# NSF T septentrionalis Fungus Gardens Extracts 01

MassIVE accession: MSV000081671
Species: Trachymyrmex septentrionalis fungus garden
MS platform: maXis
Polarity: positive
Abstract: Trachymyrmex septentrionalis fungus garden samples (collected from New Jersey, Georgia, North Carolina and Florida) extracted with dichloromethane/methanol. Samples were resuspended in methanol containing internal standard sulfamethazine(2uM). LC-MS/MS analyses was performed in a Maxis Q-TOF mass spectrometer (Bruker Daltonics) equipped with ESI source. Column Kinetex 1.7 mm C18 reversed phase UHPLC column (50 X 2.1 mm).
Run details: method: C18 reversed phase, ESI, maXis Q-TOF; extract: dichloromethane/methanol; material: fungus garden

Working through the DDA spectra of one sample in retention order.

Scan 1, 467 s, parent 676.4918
184.0746 5
187.1561 5
217.1585 5 C15H21O+
225.2251 6
265.2561 8
279.9917 5
287.1562 5
291.1183 6
299.2607 5
311.2590 6 C19H35O3+
311.2870 6
319.1167 5
329.1743 5 C20H25O4+
368.9922 5
369.2354 5
378.3038 5
379.3258 5
397.1720 6
397.3342 5
399.3818 5 C25H51O3+
408.0736 5
409.2821 5
423.1688 5
423.3728 5
476.3189 5
504.2781 5
535.4717 100 C34H63O4+
536.4792 25 C30H67NO4P+
537.3470 5
537.4783 13
575.4868 9
577.5190 12
629.2449 5
658.2465 5
660.7662 5
674.4261 5
What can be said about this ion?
Fragments are those of a phosphatidylethanolamine. Mass fits PE 31:1, C36H70NO8P, as [M+H]+.

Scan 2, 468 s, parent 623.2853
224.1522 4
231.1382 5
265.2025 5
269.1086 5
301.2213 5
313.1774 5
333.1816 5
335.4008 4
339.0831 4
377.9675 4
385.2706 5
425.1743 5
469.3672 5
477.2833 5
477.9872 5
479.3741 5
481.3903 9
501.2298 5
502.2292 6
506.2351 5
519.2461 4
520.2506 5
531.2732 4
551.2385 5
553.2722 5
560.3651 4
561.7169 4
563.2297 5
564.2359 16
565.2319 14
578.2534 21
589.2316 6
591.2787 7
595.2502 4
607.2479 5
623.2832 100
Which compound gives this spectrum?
No annotation.

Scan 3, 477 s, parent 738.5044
193.0859 7 C11H13O3+
275.1970 9
301.1357 11
309.1745 9
311.2641 8
335.1874 8
343.2645 8 C23H35O2+
348.3063 8
383.2919 7 C19H44O5P+
432.2537 8
446.1317 8
472.3182 7 C25H47NO5P+
475.2100 7
488.2238 8
493.2159 8
504.3152 8
549.4946 8
564.5025 12
575.5005 55 C37H67O4+
576.5054 41
577.5214 14 C40H67NO+•
597.4862 100 C39H65O4+
598.4915 45
599.4989 19
615.4953 11 C39H67O5+
621.2010 8
621.8301 7
625.4324 10
695.4744 33
696.4725 25 C39H69O8P+•
697.4692 15 C38H68NO8P+•
707.7413 11
734.4713 11
735.4738 27
736.3523 8
736.5039 12
Identity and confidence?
PE 36:5, C41H72NO8P, [M+H]+; phosphatidylethanolamine by its class-specific fragments.

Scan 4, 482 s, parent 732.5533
233.2238 6
237.1634 5 C18H21+
239.1790 6 C18H23+
261.1514 5
269.1397 7
277.1461 6
280.1819 6
298.1811 8 C19H24NO2+
303.1569 5 C11H28O7P+
331.1144 5
337.1023 6
341.3040 6 C21H41O3+
383.7161 7
403.2780 5
413.2708 5
415.2180 5
443.2007 6
447.2044 5
460.1495 6
463.2562 7
464.2001 6
482.1298 6
563.3649 5
563.5015 17 C36H67O4+
575.5146 6 C34H72O4P+
589.5029 5
591.5358 100 C38H71O4+
592.5390 37
593.5215 12
595.4626 5
622.2728 6
636.3874 6
693.4352 11
697.4623 6
729.5246 6
730.5305 6
What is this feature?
[M+H]+ of PE 35:1, C40H78NO8P (rule-based lipid annotation).

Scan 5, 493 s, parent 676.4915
188.1545 5
201.0877 5 C6H18O5P+
234.0623 5
237.2188 10
247.2424 5 C18H31+
251.2268 7
267.1247 82 C17H17NO2+•
268.1295 7
270.2719 6
299.2544 10
300.2667 6
311.2555 8
323.1882 67 C21H25NO2+•
324.1570 6 C13H27NO6P+
324.1937 10
377.3163 10 C21H46O3P+
380.2121 5
401.3426 6
415.1723 17
416.1808 7
424.3288 5
433.1898 14
450.3369 6
453.1862 5
471.2546 14
472.2314 9
527.2905 27
528.2958 6
535.4722 100 C34H63O4+
535.8441 6
536.4731 32
537.4813 9
599.3809 5
616.4365 5
661.3138 9
676.4980 6 precursor
What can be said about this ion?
Fragments are those of a phosphatidylethanolamine. Mass fits PE 31:1, C36H70NO8P, as [M+H]+. Sum composition; the individual chains are not resolved.

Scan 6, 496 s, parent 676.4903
207.2078 7
225.2202 16 C15H29O+
237.1154 13 C16H15NO+•
237.2188 12
238.2295 6
239.2468 7
240.2355 6
259.2024 8
269.1906 6 C19H25O+
280.2625 10 C18H34NO+
299.2658 6
303.1804 6
317.1710 6 C12H30O7P+
339.0852 6
356.3534 6 C22H46NO2+
380.3395 6
397.3520 12
401.2778 6
402.1078 8
415.3538 7
458.2724 7
462.3751 6
501.3996 6
535.4715 100 C34H63O4+
536.4813 31 C30H67NO4P+
537.4792 11
575.5063 21
577.5195 15
578.5620 7
614.2814 6
620.2850 6
645.2756 13
655.1722 7
662.3032 5
673.4152 6
673.5425 8
Which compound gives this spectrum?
Lipid: PE 31:1 (C36H70NO8P, [M+H]+). Sum composition; the individual chains are not resolved.

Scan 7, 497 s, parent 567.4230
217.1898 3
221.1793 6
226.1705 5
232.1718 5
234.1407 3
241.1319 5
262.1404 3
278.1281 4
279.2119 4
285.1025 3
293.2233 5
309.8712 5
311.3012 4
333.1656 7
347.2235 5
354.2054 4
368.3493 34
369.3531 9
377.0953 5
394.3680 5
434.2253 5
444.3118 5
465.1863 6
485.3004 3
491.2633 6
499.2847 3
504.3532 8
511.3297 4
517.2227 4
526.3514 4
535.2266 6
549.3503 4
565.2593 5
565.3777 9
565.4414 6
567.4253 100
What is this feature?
No confident match or formula.

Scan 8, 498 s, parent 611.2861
177.1283 7
234.2314 5
256.1794 5 C16H22N3+
258.1699 4 C13H24NO4+
263.2101 4
342.2448 5
393.0935 4
411.3727 7
416.2410 4
465.2677 6
478.2288 4 C34H28N3+
478.3310 6
480.2537 9 C32H34NO3+
503.2449 6 C32H31N4O2+
503.9302 5
508.2782 5
515.2455 6 C33H31N4O2+
534.6409 4
535.2669 7
539.2396 30 C32H33N3O5+•
549.2387 5 C34H33N2O5+
553.2648 4
559.2296 9
567.2968 100 C34H39N4O4+
567.4560 5
568.3000 49
569.2999 15
573.2117 5
573.3796 5
579.2688 6
591.2719 6
593.2809 18
608.3425 8
609.2762 14
609.3989 4
611.2885 34 precursor
Identity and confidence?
Ion formula C35H39N4O6+; adduct and structure open. Class: Tetrapyrroles and derivatives.
Candidates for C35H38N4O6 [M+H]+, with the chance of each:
  CCC1c2cc3[nH]c4c(c3C)C(=O)C(C(=O)O)c4c3nc(cc4[nH]c(cc(n2)C1C)c(C(C)=O)c4C)C(C)C3CCC(=O)OC 0.29
  something else 0.71

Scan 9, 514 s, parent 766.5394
186.0735 6
191.1409 5
239.2361 6 C16H31O+
245.1480 5
265.2475 5
287.2407 8
350.1036 5
359.2093 5
377.2526 6
418.2304 6
422.2180 5
492.3920 5
510.1571 6
575.5093 9
577.5208 12
578.5239 7
590.5047 4
591.5395 15 C41H69NO+•
592.5470 6 C41H70NO+
593.5568 7
595.4600 5
604.5295 5 C38H70NO4+
624.4952 5
625.5163 100
626.5236 38 C37H73NO4P+
627.5326 13 C41H71O4+
690.3296 5
719.5243 5
723.4915 5
725.5146 6
733.3494 5
734.3552 5
763.4597 8
764.3779 9
764.5305 7
766.5358 5 precursor
Annotation?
Lipid: PE 38:5 (C43H76NO8P, [M+H]+).

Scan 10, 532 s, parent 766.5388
184.0708 3
265.2508 10
287.2387 4
299.2546 4
308.2962 8
314.2791 4
339.2986 4
341.2856 3
361.2674 3
363.2547 3
441.2522 3
445.2353 3
539.2355 3
577.5202 6 C37H69O4+
578.5150 5 C36H68NO4+
591.5286 7
592.5344 5
593.5472 3
597.4880 5 C39H65O4+
603.5356 3
605.5540 4
613.5152 3
625.5193 100 C41H69O4+
626.5215 34
627.5260 16
628.5356 5
703.4291 3
727.5156 3
731.4692 3
732.4731 4
733.4136 3
763.4558 4
763.5115 3
763.5594 3
764.4532 3
766.5437 6 precursor
Best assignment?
Lipid: PE 38:5 (C43H76NO8P, [M+H]+).

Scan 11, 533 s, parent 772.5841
184.0722 25 C5H15NO4P+
195.0088 9
210.1194 3
215.0897 3
219.0445 3
241.1946 3
261.2334 3
265.2601 5
293.2150 3
322.2872 3
325.2781 3
333.2056 3
339.3036 5 C25H39+
353.3038 5 C22H41O3+
451.3461 3
469.3343 3
509.6846 3
519.3682 3
577.5228 5
579.5241 3
599.4960 7
603.5342 100 C39H71O4+
603.6149 3
604.5449 24
617.5558 14
618.5518 10
619.5632 4
629.5137 3
631.5727 21
632.5605 8 C40H74NO4+
633.5699 4
634.5499 3
691.4397 3
714.5627 3
731.4637 3
741.5515 3
Identity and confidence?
Ion formula C43H83NO8P+; adduct and structure open. Class: Glycerophospholipids.

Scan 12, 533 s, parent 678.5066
225.2182 11
238.8850 4
239.2329 7
245.1114 3
254.2561 4
265.2552 4
299.2569 3
313.2878 3
314.2751 3
327.0789 3
340.3111 3
343.2146 3
351.2979 3
365.3202 5 C27H41+
369.3210 4
377.3157 4 C21H46O3P+
380.3157 3
397.3417 5
398.3377 4
423.2498 3
437.2991 4
463.3262 4
505.2980 3
535.4777 18
536.4743 16
537.4877 100 C34H65O4+
538.4934 48
539.4921 7
565.3145 3
575.2534 3
577.5105 6
578.5466 3
604.4121 4
631.5001 3
675.4669 10
676.5246 3
Identity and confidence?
PE 31:0, C36H72NO8P, [M+H]+; phosphatidylethanolamine by its class-specific fragments.

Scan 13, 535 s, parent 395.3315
175.1189 10
180.0943 10
182.1030 10
183.1188 27
185.1331 33 C14H17+
195.1175 27 C15H15+
196.1254 14 C15H16+•
197.1344 75
198.1356 21
199.1479 71 C15H19+
209.1336 47
211.1481 100 C16H19+
212.1520 12
213.1629 36 C16H21+
214.1648 10
223.1496 41
225.1656 64
226.1739 10
229.1618 12
235.1495 10
237.1659 25
241.1908 12
243.1743 10 C17H23O+
251.1796 92 C19H23+
252.1805 10
253.1974 45
265.1911 10
267.2114 12 C20H27+
269.1884 19 C19H25O+
269.2251 12 C20H29+
293.2248 17 C22H29+
294.2334 10 C22H30+•
307.2472 14
377.3208 39 C28H41+
378.3209 12
395.3304 19 precursor
Annotation?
Ion formula C28H43O+; adduct and structure open.
Candidates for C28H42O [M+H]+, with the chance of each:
  CC(C)C(C)C=CC(C)C1CC=C2C3=C(CCC21C)C1(C)CCC(O)CC1=CC3 0.11
  something else 0.89

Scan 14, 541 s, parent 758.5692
184.0738 100 C5H15NO4P+
184.1213 3
185.0800 11
186.0778 6
191.1411 2
197.9502 3
203.1391 3
228.0985 4
255.1283 3
274.1396 4
279.2683 3
284.1264 3
294.2867 3
308.3009 3
335.0993 3
335.2663 2
337.1599 3
381.1670 3
381.3107 3
410.1693 2
496.3408 4
573.4889 7 C37H65O4+
575.4959 8
576.5272 3
589.5495 4
591.5338 3
600.5168 3
603.5300 22
604.5352 11
615.5277 3
617.5515 71 C40H73O4+
618.5508 21
619.5490 8
727.5513 2
730.3629 3
756.4451 2
Which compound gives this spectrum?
Ion formula C42H81NO8P+; adduct and structure open. Class: Glycerophospholipids.

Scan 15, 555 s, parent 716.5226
219.2106 2
237.2221 4
247.2439 1
251.2429 2
265.2567 6
280.2652 6
308.2961 3
311.2566 2
325.2773 3
339.2859 3
539.4307 2
550.4807 1
572.4742 2
574.3729 1
575.5029 100 C37H67O4+
576.5065 37
576.6819 1
577.5114 12
578.5131 2
579.5269 1
603.5339 1
Which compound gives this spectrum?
[M+H]+ of PE 34:2, C39H74NO8P (rule-based lipid annotation).

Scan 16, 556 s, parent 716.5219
198.0531 1
209.1158 1
233.2263 2
237.2177 2
247.2458 1
265.2537 4
280.2631 6 C18H34NO+
308.2944 2
311.2552 3
325.2739 3
339.2916 3
389.2494 1
392.2781 1
393.3026 1
399.2975 1
505.3421 1
539.4242 2
575.5037 100 C37H67O4+
576.5058 37
577.5129 13
603.5325 2
680.4705 2
714.5608 1
716.5204 2 precursor
What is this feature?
PE 34:2, C39H74NO8P, [M+H]+; phosphatidylethanolamine by its class-specific fragments.

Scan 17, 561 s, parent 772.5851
184.0736 100 C5H15NO4P+
185.0749 18
186.1238 5
213.0718 5
215.1749 7
223.0875 7
279.2719 8
284.1404 5 C14H23NO3P+
289.2191 6
293.1467 5
312.3254 6 C20H42NO+
313.3252 6
326.2872 8
345.2803 6
354.1185 5
362.2722 5
401.2617 5
435.3093 5 C26H43O5+
442.2492 5
521.3932 5
524.2441 5
547.4022 6
562.3768 5
579.5339 5 C37H71O4+
585.4822 5
603.5362 64 C39H71O4+
604.5394 6
608.4742 5
613.5233 10
617.5490 30 C40H73O4+
618.5482 20
619.5541 7
631.5671 21 C41H75O4+
740.5721 5
755.0372 5
770.5803 6
Identity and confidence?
Ion formula C43H83NO8P+; adduct and structure open. Class: Glycerophospholipids.

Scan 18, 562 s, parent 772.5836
175.1090 4
179.1053 4
184.0732 100 C5H15NO4P+
185.0758 7
227.1777 6
231.2134 4
249.1467 4
251.2451 4
279.2682 8 C19H35O+
287.2057 5
293.2256 4 C22H29+
297.2914 4
325.2724 10 C20H37O3+
346.2076 4
413.2099 4
422.3127 4
433.1916 4
436.2019 4
459.1616 4
469.3323 4
486.1945 4
510.3670 5
559.3254 4
577.5265 4
601.5598 4
603.5364 34
604.5305 12 C38H70NO4+
613.5233 5
617.5493 35 C40H73O4+
618.5503 20
631.5761 13 C38H80O4P+
632.5602 12 C40H74NO4+
769.5723 4
770.3951 4
770.5830 7
772.5909 13 precursor
Identity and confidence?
Ion formula C43H83NO8P+; adduct and structure open. Class: Glycerophospholipids.
